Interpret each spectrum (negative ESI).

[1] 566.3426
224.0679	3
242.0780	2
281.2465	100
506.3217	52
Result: C27H53NO9P-; most likely C26H52NO7P as [M+HCOO]-. No structure assigned. Confidence 1.00. It comes off at 124 s. Collision energy 25.
Peaks:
- 281.2465 C18H33O2-
- 506.3217 C25H49NO7P- (loss of C2H4O2)

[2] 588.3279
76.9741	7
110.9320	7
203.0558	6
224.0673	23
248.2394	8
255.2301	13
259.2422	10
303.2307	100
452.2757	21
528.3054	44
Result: Level 3: LPC 20:4 | C28H50NO7P | [M+HCOO]-. It comes off at 125 s. Collision energy 25.
Peaks:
- 224.0673 C7H15NO5P-
- 255.2301 C16H31O2-
- 303.2307 C20H31O2-
- 452.2757 C21H43NO7P-
- 528.3054 C27H47NO7P- (loss of C2H4O2)

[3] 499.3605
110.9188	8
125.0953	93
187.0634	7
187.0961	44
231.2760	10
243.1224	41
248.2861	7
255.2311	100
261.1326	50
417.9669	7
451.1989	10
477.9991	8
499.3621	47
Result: The ion is C28H51O7-. Confidence 1.00. It comes off at 127 s. Collision energy 25.
Peaks:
- 125.0953 C8H13O-
- 187.0961 C9H15O4-
- 243.1224 C12H19O5-
- 255.2311 C16H31O2-
- 261.1326 C12H21O6-
- 499.3621 C28H51O7- (precursor)

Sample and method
MS platform: Thermo Q Exactive Plus Orbitrap
Study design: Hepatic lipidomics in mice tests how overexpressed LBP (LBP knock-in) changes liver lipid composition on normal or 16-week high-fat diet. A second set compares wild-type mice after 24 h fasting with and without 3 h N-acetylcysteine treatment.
Method: negative mode, reversed phase C18
Run type: pooled QC
This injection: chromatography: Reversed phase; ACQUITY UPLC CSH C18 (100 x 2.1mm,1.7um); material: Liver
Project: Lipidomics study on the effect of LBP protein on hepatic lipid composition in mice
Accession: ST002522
